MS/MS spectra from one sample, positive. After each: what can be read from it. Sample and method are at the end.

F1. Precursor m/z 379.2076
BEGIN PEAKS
379.2088,100 [precursor]
59.0495,28 [C3H7O+]
125.0960,17
107.0854,16 [C8H11+]
95.0855,15 [C7H11+]
93.0698,13 [C7H9+]
123.0804,12
81.0700,12 [C6H9+]
99.0440,12 [C5H7O2+]
109.1011,11 [C8H13+]
END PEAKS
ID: The ion is C19H32NaO6+. This ion alone may not settle the call. Estimated probability 0.90. Eluted at 2.7 min.

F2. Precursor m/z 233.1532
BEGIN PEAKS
233.1535,100 [precursor]
175.1116,90 [C12H15O+ (C3H6O lost)]
95.0855,50 [C7H11+ (C8H10O2 lost)]
215.1440,41 [C15H19O+ (H2O lost)]
105.0699,41 [C8H9+ (C7H12O2 lost)]
157.1014,40 [C12H13+ (C3H8O2 lost)]
147.1169,37 [C11H15+ (C4H6O2 lost)]
133.1011,37
173.1326,35 [C13H17+ (C2H4O2 lost)]
93.0698,33 [C7H9+ (C8H12O2 lost)]
END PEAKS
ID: The ion is C15H21O2+. Estimated probability 1.00. Eluted at 2.9 min.

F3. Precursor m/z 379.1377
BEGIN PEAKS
207.0653,100 [C11H11O4+ (C8H12O4 lost)]
181.0496,87 [C9H9O4+ (C10H14O4 lost)]
179.0703,23 [C10H11O3+]
167.0704,16 [C9H11O3+]
208.0686,14
333.1329,13 [C18H21O6+ (CH2O2 lost)]
181.0846,10 [C10H13O3+ (C9H10O5 lost)]
301.1065,9 [C17H17O5+ (C2H6O3 lost)]
182.0530,9
193.0859,8 [C11H13O3+ (C8H10O5 lost)]
END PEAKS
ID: C19H23O8+; most likely C19H22O8 as [M+H]+. No structure assigned. Estimated probability 0.95. Eluted at 2.1 min.
Chance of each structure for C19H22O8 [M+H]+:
COc1cc(C(=O)C(CO)c2cc(OC)c(O)c(OC)c2)cc(OC)c1O, p=0.19
COc1cc(C(=O)C(CO)Oc2c(OC)cccc2OC)cc(OC)c1O, p=0.07
other, p=0.74

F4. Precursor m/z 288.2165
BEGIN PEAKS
59.0496,100 [C3H7O+]
93.0699,70 [C7H9+ (C8H21NO4 lost)]
81.0700,29 [C6H9+]
111.0804,26 [C7H11O+ (C8H19NO3 lost)]
83.0856,23 [C6H11+]
95.0855,22 [C7H11+ (C8H19NO4 lost)]
109.1011,17 [C8H13+ (C7H17NO4 lost)]
91.0542,17 [C7H7+ (C8H23NO4 lost)]
69.0702,17 [C5H9+]
97.1012,17 [C7H13+ (C8H17NO4 lost)]
END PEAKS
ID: C15H30NO4+; most likely C15H26O4 as [M+NH4]+. No structure assigned. Estimated probability 0.99. Eluted at 3.2 min.

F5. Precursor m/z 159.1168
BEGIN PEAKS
159.1168,100 [precursor]
131.0855,42 [C10H11+ (C2H4 lost)]
117.0698,37 [C9H9+ (C3H6 lost)]
105.0334,11
91.0542,9 [C7H7+ (C5H8 lost)]
105.0698,9 [C8H9+ (C4H6 lost)]
97.0648,6
59.0495,5
81.0700,5 [C6H9+ (C6H6 lost)]
132.0888,4
END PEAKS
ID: The ion is C12H15+. Estimated probability 1.00. Eluted at 2.9 min.

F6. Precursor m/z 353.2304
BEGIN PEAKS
353.2301,100 [precursor]
81.0700,7 [C6H9+]
93.0699,7 [C7H9+]
95.0855,7 [C7H11+]
107.0855,6 [C8H11+]
121.1010,5
125.0961,5
111.0805,5 [C7H11O+]
109.1012,4 [C8H13+]
317.2109,4
END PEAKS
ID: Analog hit: Sterebin A | CC(=O)C=CC1C(C)(O)C(O)C(O)C2C(C)(C)CCCC21C | [M+H]+ | delta +42.0106 | +C2H2O. So [M+H]+ of C20H32O5. The link is tentative. Eluted at 3.2 min.

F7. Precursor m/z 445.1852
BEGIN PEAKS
123.0440,100 [C7H7O2+]
151.0390,59 [C8H7O3+]
293.1377,53 [C16H21O5+ (C8H8O3 lost)]
275.1273,45 [C16H19O4+ (C8H10O4 lost)]
247.1326,41 [C15H19O3+ (C9H10O5 lost)]
163.0389,30 [C9H7O3+]
303.0855,30 [C16H15O6+ (C8H14O2 lost)]
153.0545,18 [C8H9O3+]
165.0546,17 [C9H9O3+]
147.0440,16 [C9H7O2+]
END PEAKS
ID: The ion is C24H29O8+. Likely class: Flavonoids. Estimated probability 0.97. Eluted at 2.5 min.

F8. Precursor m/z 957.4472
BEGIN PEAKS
107.0491,100 [C7H7O+]
187.1117,25 [C13H15O+]
281.1532,23 [C19H21O2+]
133.0648,20 [C9H9O+]
147.0804,11 [C10H11O+]
108.0524,5
161.0962,5 [C11H13O+]
299.1636,5 [C19H23O3+]
END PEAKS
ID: The ion is C50H69O18+. Estimated probability 0.93. Eluted at 2.3 min.
Chance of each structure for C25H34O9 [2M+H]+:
OCC1OC(OC(CCc2ccc(O)cc2)CC(O)CCc2ccc(O)cc2)C(O)C(O)C1O, p=0.30
other, p=0.70

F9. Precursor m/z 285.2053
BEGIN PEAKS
181.1222,100 [C11H17O2+ (C5H12O2 lost)]
163.1117,100
249.1847,78 [C16H25O2+ (2 H2O lost)]
97.0648,66 [C6H9O+ (C10H20O3 lost)]
127.1116,55 [C8H15O+ (C8H14O3 lost)]
267.1947,42 [C16H27O3+ (H2O lost)]
71.0494,37 [C4H7O+]
107.0855,36 [C8H11+ (C8H18O4 lost)]
155.1066,34 [C9H15O2+ (C7H14O2 lost)]
123.1167,28 [C9H15+ (C7H14O4 lost)]
END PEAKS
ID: The ion is C16H29O4+. Estimated probability 0.93. Eluted at 2.4 min.

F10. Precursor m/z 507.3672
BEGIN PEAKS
277.2155,100 [C18H29O2+]
81.0700,84 [C6H9+]
93.0698,62 [C7H9+]
125.0961,62
227.1277,60 [C12H19O4+]
107.0855,57 [C8H11+]
95.0855,56 [C7H11+]
121.1011,56
295.2261,54 [C18H31O3+]
163.1117,53 [C11H15O+]
END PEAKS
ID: The ion is C30H51O6+. Estimated probability 0.98. Eluted at 2.9 min.

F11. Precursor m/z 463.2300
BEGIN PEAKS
107.0491,100 [C7H7O+]
189.1291,15
283.1688,12 [C19H23O2+ (C6H12O6 lost)]
131.0491,11 [C9H7O+]
173.0597,11 [C11H9O2+]
227.1275,11
187.1116,10 [C13H15O+]
147.0803,10 [C10H11O+]
133.0648,10 [C9H9O+]
125.0961,9
END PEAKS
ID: Tentative: 2-[1,7-bis(4-hydroxyphenyl)heptan-3-yloxy]-6-(hydroxymethyl)oxane-3,4,5-triol (C25H34O8, [M+H]+), O(C(CCCCc1ccc(O)cc1)CCc1ccc(O)cc1)C1OC(CO)C(O)C(O)C1O, or a close isomer. Class: Phenylpropanoids and polyketides > Diarylheptanoids. Eluted at 2.6 min.

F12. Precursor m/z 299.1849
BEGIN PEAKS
99.0440,100 [C5H7O2+]
127.1117,87 [C8H15O+ (C8H12O4 lost)]
109.1012,47 [C8H13+ (C8H14O5 lost)]
155.1067,45 [C9H15O2+ (C7H12O3 lost)]
195.1015,44 [C11H15O3+ (C5H12O2 lost)]
71.0494,43 [C4H7O+]
263.1638,37 [C16H23O3+ (2 H2O lost)]
281.1371,35
125.0961,33
95.0491,31 [C6H7O+]
END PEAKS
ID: The ion is C16H27O5+. This ion alone may not settle the call. Estimated probability 0.96. Eluted at 2.0 min.

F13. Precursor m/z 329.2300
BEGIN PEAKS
95.0855,100 [C7H11+]
293.2113,71 [C18H29O3+ (2 H2O lost)]
125.0961,66
97.1012,50 [C7H13+]
81.0700,43 [C6H9+]
107.0855,39 [C8H11+]
189.1121,39 [C9H17O4+ (C9H16O lost)]
93.0699,38 [C7H9+]
83.0856,38 [C6H11+]
121.1011,37
END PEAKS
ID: Level 3: related to FA 18:2;O, with +O2 (+31.9898 Da). Formula C18H32O5, [M+H]+. The formula is firmer than the structure. Eluted at 3.2 min.

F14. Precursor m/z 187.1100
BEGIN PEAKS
187.1117,100 [precursor]
145.0648,46 [C10H9O+ (C3H6 lost)]
133.0647,11 [C9H9O+ (C4H6 lost)]
159.0805,10 [C11H11O+ (C2H4 lost)]
107.0491,9 [C7H7O+ (C6H8 lost)]
146.0679,5
121.0647,3 [C8H9O+ (C5H6 lost)]
159.1168,3 [C12H15+ (CO lost)]
131.0490,3 [C9H7O+ (C4H8 lost)]
55.0547,2 [C4H7+ (C9H8O lost)]
END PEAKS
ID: The ion is C13H15O+. Estimated probability 0.91. Co-elutes with F8, which gives this ion as a fragment: possibly formed in the source. Eluted at 2.2 min.

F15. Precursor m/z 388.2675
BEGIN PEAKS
93.0699,100 [C7H9+]
95.0855,43 [C7H11+]
111.0804,40 [C7H11O+]
59.0495,38 [C3H7O+]
81.0700,34 [C6H9+]
125.0961,29
109.1012,29 [C8H13+]
107.0855,27 [C8H11+]
155.1067,26 [C9H15O2+]
67.0545,23 [C5H7+]
END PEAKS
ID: C20H38NO6+; most likely C20H34O6 as [M+NH4]+. No structure assigned. Estimated probability 0.82. Eluted at 3.5 min.

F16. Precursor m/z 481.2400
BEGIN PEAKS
481.2433,100 [precursor]
125.0960,70
107.0855,52 [C8H11+]
95.0854,50 [C7H11+]
127.1117,46 [C8H15O+]
99.0441,45 [C5H7O2+]
93.0699,45 [C7H9+]
81.0700,43 [C6H9+]
109.1012,41 [C8H13+]
121.1011,39
END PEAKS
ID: The ion is C23H38NaO9+. This ion alone may not settle the call. Estimated probability 0.94. Eluted at 3.3 min.

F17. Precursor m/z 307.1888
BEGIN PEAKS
289.1794,100 [C18H25O3+ (H2O lost)]
307.1881,88 [precursor]
125.0960,34
95.0855,28 [C7H11+]
81.0700,26 [C6H9+]
97.1012,26 [C7H13+]
107.0855,25 [C8H11+]
93.0699,24 [C7H9+]
290.1826,23
123.0803,22
END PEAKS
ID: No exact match. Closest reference: FA 18:2;O3 ([M+H-2H2O]+ 293.2111), shifted by +13.9793 (+O -H2). Ion formula C18H27O4+. Treat the relationship as a lead only. Eluted at 3.5 min.

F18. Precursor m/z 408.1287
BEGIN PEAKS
124.0393,100 [C6H6NO2+]
106.0287,75 [C6H4NO+]
250.0708,37 [C12H12NO5+ (C7H10O4 lost)]
211.1328,28
268.0811,27 [C12H14NO6+ (C7H8O3 lost)]
109.0284,26 [C6H5O2+]
81.0336,17 [C5H5O+]
127.0389,14 [C6H7O3+]
193.1221,12 [C12H17O2+]
85.0284,10 [C4H5O2+]
END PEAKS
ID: C19H22NO9+; most likely C19H21NO9 as [M+H]+. No structure assigned. Likely class: Organooxygen compounds. Estimated probability 0.81. Eluted at 1.8 min.

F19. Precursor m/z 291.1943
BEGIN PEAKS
291.1946,100 [precursor]
125.0960,65
273.1867,59 [C18H25O2+ (H2O lost)]
135.0803,55
189.1118,48
107.0855,46 [C8H11+ (C10H16O3 lost)]
97.1011,45 [C7H13+ (C11H14O3 lost)]
81.0700,31 [C6H9+]
119.0855,31 [C9H11+ (C9H16O3 lost)]
93.0699,31 [C7H9+ (C11H18O3 lost)]
END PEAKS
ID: Level 3: related to FA 18:4;O, with -H2 (-2.0157 Da). So [M+H]+ of C18H26O3. The link is tentative. Eluted at 2.8 min.

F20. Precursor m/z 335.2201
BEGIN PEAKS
335.2191,100 [precursor]
211.0943,13 [C9H16NaO4+ (C9H16 lost)]
301.2004,11
83.0856,10 [C6H11+]
95.0856,10 [C7H11+]
81.0700,9 [C6H9+]
125.0961,9
175.0964,9 [C8H15O4+ (C10H17Na lost)]
111.0805,9 [C7H11O+]
93.0699,9 [C7H9+]
END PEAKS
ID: The ion is C18H32NaO4+. This ion alone may not settle the call. Estimated probability 0.92. Eluted at 3.4 min.

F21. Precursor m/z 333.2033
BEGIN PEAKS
333.2030,100 [precursor]
149.0597,37 [C9H9O2+ (C9H21NaO2 lost)]
95.0855,15 [C7H11+]
81.0700,15 [C6H9+]
153.0912,13 [C9H13O2+ (C9H17NaO2 lost)]
279.1944,12
99.0440,11 [C5H7O2+]
109.1011,10 [C8H13+]
107.0855,9 [C8H11+]
93.0698,9 [C7H9+]
END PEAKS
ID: The ion is C18H30NaO4+. This ion alone may not settle the call. Estimated probability 0.90. Eluted at 3.2 min.

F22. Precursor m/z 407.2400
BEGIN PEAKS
407.2423,100 [precursor]
95.0855,11 [C7H11+]
109.1012,11 [C8H13+]
125.0960,11
107.0855,9 [C8H11+]
81.0700,8 [C6H9+]
93.0699,7 [C7H9+]
123.0803,7
99.0441,7 [C5H7O2+]
173.1176,7 [C9H17O3+]
END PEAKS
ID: Ion formula probably C21H36NaO6+. This ion alone may not settle the call. Estimated probability 0.61. Eluted at 3.2 min.

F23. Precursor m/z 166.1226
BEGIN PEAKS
166.1227,100 [precursor]
121.1011,21
109.0647,13 [C7H9O+ (C3H7N lost)]
107.0855,13 [C8H11+ (C2H5NO lost)]
93.0699,8 [C7H9+ (C3H7NO lost)]
107.0491,8 [C7H7O+ (C3H9N lost)]
81.0700,8 [C6H9+ (C4H7NO lost)]
149.0961,7 [C10H13O+ (NH3 lost)]
123.0804,6
79.0544,6 [C6H7+ (C4H9NO lost)]
END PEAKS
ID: The ion is C10H16NO+. Estimated probability 1.00. Eluted at 1.9 min.

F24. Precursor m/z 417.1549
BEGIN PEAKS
167.0703,100 [C9H11O3+]
181.0495,25 [C9H9O4+]
99.0440,20 [C5H7O2+]
173.0597,20 [C11H9O2+]
417.1508,17 [precursor]
95.0491,13 [C6H7O+]
109.0648,12 [C7H9O+]
125.0961,12
387.1441,11 [C21H23O7+ (CH2O lost)]
123.0804,10
END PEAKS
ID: The ion is C22H25O8+. Estimated probability 0.97. Eluted at 2.4 min.

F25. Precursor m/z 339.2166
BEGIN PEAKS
99.0440,100 [C5H7O2+]
101.0597,81 [C5H9O2+]
125.0960,71
155.1066,70 [C9H15O2+ (C10H16O3 lost)]
107.0491,67 [C7H7O+]
109.0647,64 [C7H9O+]
127.1117,60 [C8H15O+]
107.0855,59 [C8H11+]
153.0909,58 [C9H13O2+ (C10H18O3 lost)]
95.0855,55 [C7H11+]
END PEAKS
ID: The ion is C19H31O5+. Estimated probability 1.00. Eluted at 2.6 min.

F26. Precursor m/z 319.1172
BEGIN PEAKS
177.0546,100 [C10H9O3+ (C7H10O3 lost)]
151.0390,61 [C8H7O3+ (C9H12O3 lost)]
149.0597,33 [C9H9O2+ (C8H10O4 lost)]
265.1431,16
101.0597,12 [C5H9O2+]
273.1116,12 [C16H17O4+ (CH2O2 lost)]
178.0580,12
99.0440,9 [C5H7O2+]
301.1058,7 [C17H17O5+ (H2O lost)]
241.0858,6 [C15H13O3+ (C2H6O3 lost)]
END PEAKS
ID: C17H19O6+; most likely C17H18O6 as [M+H]+. No structure assigned. Estimated probability 0.94. Eluted at 2.1 min.
Chance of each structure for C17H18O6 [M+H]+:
COc1cc(C(=O)C(CO)c2ccc(O)c(OC)c2)ccc1O, p=0.41
Erone, COc1cc(C(=O)C(CO)Oc2ccccc2OC)ccc1O, p=0.18
COc1ccc(C(=O)C(O)Cc2ccc(O)c(OC)c2)c(O)c1, p=0.07
COc1ccc(O)c(C(=O)C(CO)c2ccc(OC)c(O)c2)c1, p=0.04
other, p=0.30

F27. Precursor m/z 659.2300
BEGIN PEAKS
181.0495,100 [C9H9O4+]
167.0702,20 [C9H11O3+]
209.0808,13 [C11H13O4+]
415.1377,12 [C22H23O8+]
235.0968,11 [C13H15O4+]
207.0646,9 [C11H11O4+]
233.0805,8 [C13H13O4+]
221.0813,8 [C12H13O4+]
137.0596,8 [C8H9O2+]
191.0700,8 [C11H11O3+]
END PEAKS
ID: C33H39O14+; most likely C33H38O14 as [M+H]+. No structure assigned. Likely class: Furanoid lignans. Estimated probability 0.94. Eluted at 2.7 min.

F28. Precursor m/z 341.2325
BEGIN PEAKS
277.2154,100 [C18H29O2+ (CH2O2 + H2O lost)]
93.0699,99 [C7H9+]
95.0855,97 [C7H11+]
153.0909,96 [C9H13O2+ (C10H20O3 lost)]
121.1011,92
81.0700,89 [C6H9+]
107.0855,77 [C8H11+]
137.0960,69 [C9H13O+]
109.1011,66 [C8H13+]
69.0701,62 [C5H9+]
END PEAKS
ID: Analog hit: FA 18:3;O | [M+H]+ | delta +46.0055 | +CH2O2. So [M+H]+ of C19H32O5. The formula is firmer than the structure. Eluted at 3.2 min.

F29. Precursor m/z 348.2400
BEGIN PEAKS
189.1121,100 [C9H17O4+ (C8H17NO2 lost)]
125.0961,100
97.1012,39 [C7H13+]
95.0855,28 [C7H11+]
81.0700,27 [C6H9+]
107.0856,26 [C8H11+]
109.1011,24 [C8H13+]
93.0699,22 [C7H9+]
69.0702,21 [C5H9+]
171.1015,21 [C9H15O3+ (C8H19NO3 lost)]
END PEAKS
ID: C17H34NO6+; most likely C17H30O6 as [M+NH4]+. No structure assigned. Estimated probability 0.93. Eluted at 3.5 min.

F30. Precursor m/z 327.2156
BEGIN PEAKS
125.0960,100
99.0440,92
291.1942,69
193.1222,66 [C12H17O2+ (C6H14O3 lost)]
95.0855,64 [C7H11+]
123.0804,62
107.0855,60 [C8H11+]
83.0492,58 [C5H7O+]
81.0700,56 [C6H9+]
93.0699,53 [C7H9+]
END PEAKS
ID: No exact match. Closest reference: FA 18:3;O2 ([M+H-H2O]+ 293.2111), shifted by +34.0055 (+H2O2). Ion formula C18H31O5+. The formula is firmer than the structure. Eluted at 3.0 min.

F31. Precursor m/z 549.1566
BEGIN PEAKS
549.1579,100 [precursor]
181.0495,25 [C9H9O4+]
145.0860,23 [C7H13O3+]
85.0286,16 [C4H5O2+]
127.0389,15 [C6H7O3+]
103.0388,11 [C4H7O3+]
89.0597,11 [C4H9O2+]
125.0960,9
123.0804,9
123.0443,9 [C7H7O2+]
END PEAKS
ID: C24H30NaO13+; most likely C24H30O13 as [M+Na]+. No structure assigned. Estimated probability 0.90. Eluted at 2.4 min.

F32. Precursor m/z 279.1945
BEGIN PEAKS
279.1950,100 [precursor]
151.1117,94 [C10H15O+ (C7H12O2 lost)]
81.0700,94 [C6H9+ (C11H18O3 lost)]
95.0855,91 [C7H11+ (C10H16O3 lost)]
67.0545,59 [C5H7+]
95.0491,48 [C6H7O+ (C11H20O2 lost)]
109.1012,46 [C8H13+ (C9H14O3 lost)]
163.1117,41 [C11H15O+ (C6H12O2 lost)]
99.0804,39 [C6H11O+ (C11H16O2 lost)]
261.1846,38 [C17H25O2+ (H2O lost)]
END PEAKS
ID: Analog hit: FA 18:3;O | [M+H]+ | delta -16.0313 | -CH4. Formula C17H26O3, [M+H]+. The scaffold is a hypothesis. Eluted at 3.3 min.

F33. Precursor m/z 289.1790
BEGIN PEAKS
289.1793,100 [precursor]
159.0804,42 [C11H11O+ (C7H14O2 lost)]
271.1689,23 [C18H23O2+ (H2O lost)]
57.0339,16 [C3H5O+]
119.0855,14 [C9H11+ (C9H14O3 lost)]
135.0803,14
233.1535,13
81.0700,13 [C6H9+]
97.1011,12 [C7H13+ (C11H12O3 lost)]
83.0856,11 [C6H11+]
END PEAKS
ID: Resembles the [M+H-H2O]+ spectrum of FA 18:3;O2 (m/z 293.2111); the precursor differs by -H4. That gives C18H25O3+. Treat the relationship as a lead only. Eluted at 3.4 min.

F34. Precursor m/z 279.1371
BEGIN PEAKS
279.1375,100 [precursor]
211.0753,68 [C14H11O2+ (C5H8 lost)]
225.0910,64 [C15H13O2+ (C4H6 lost)]
237.0909,61 [C16H13O2+ (C3H6 lost)]
238.0947,14
107.0490,12 [C7H7O+ (C12H12O lost)]
212.0786,11
226.0945,10
117.0700,10 [C9H9+ (C10H10O2 lost)]
199.0751,10 [C13H11O2+ (C6H8 lost)]
END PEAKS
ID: C19H19O2+; most likely C19H18O2 as [M+H]+. No structure assigned. Estimated probability 0.90. Eluted at 2.5 min.
Chance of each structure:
Oc1ccc2cc1Oc1ccc(cc1)CCC=CC=CC2 as [M+H]+, p=0.30
Oc1ccc2cc1Oc1ccc(cc1)CCC=CC(O)CC2 as [M+H-H2O]+, p=0.05
other, p=0.65

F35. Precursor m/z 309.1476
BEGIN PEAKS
309.1476,100 [precursor]
162.0676,86 [C10H10O2+•]
137.0597,78 [C8H9O2+ (C12H12O lost)]
133.0648,66 [C9H9O+ (C11H12O2 lost)]
107.0491,63 [C7H7O+]
235.0753,51 [C16H11O2+ (C4H10O lost)]
161.0598,50 [C10H9O2+ (C10H12O lost)]
185.0960,28 [C13H13O+ (C7H8O2 lost)]
147.0440,28 [C9H7O2+ (C11H14O lost)]
267.1011,27 [C17H15O3+ (C3H6 lost)]
END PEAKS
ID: The ion is C20H21O3+. Estimated probability 0.98. Eluted at 3.4 min.

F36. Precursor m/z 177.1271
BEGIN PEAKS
177.1273,100 [precursor]
159.1168,42 [C12H15+ (H2O lost)]
93.0699,32 [C7H9+ (C5H8O lost)]
133.1011,29
81.0700,22 [C6H9+ (C6H8O lost)]
149.1325,18 [C11H17+ (CO lost)]
131.0855,18 [C10H11+ (C2H6O lost)]
117.0698,16 [C9H9+ (C3H8O lost)]
91.0542,15 [C7H7+ (C5H10O lost)]
79.0544,13 [C6H7+ (C6H10O lost)]
END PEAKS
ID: The ion is C12H17O+. Estimated probability 1.00. Eluted at 2.9 min.

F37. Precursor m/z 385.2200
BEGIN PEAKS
95.0855,100 [C7H11+]
125.0961,64
97.1012,41 [C7H13+]
107.0855,40 [C8H11+]
109.1012,40 [C8H13+]
99.0440,37 [C5H7O2+]
93.0699,34 [C7H9+]
83.0856,33 [C6H11+]
81.0700,33 [C6H9+]
189.1121,33 [C9H17O4+ (C11H16O3 lost)]
END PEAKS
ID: The ion is C20H33O7+. This ion alone may not settle the call. Estimated probability 0.92. Eluted at 3.1 min.

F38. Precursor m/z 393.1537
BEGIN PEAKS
151.0390,100 [C8H7O3+]
197.0809,99 [C10H13O4+ (C10H12O4 lost)]
125.0597,90 [C7H9O2+]
179.0703,61 [C10H11O3+]
73.0287,54 [C3H5O2+]
198.0843,12
137.0597,10 [C8H9O2+]
152.0423,8
180.0738,7
149.0598,7 [C9H9O2+]
END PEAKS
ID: The ion is C20H25O8+. Likely class: Organooxygen compounds. Estimated probability 1.00. Eluted at 1.9 min.

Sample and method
Source: Homo sapiens
Mass spectrometer: Q Exactive
Run details: material: oral cavity swab; extract: ethanol-water (9:1); time: day 4; method: C18 reverse phase, positive ESI, Q Exactive
Repository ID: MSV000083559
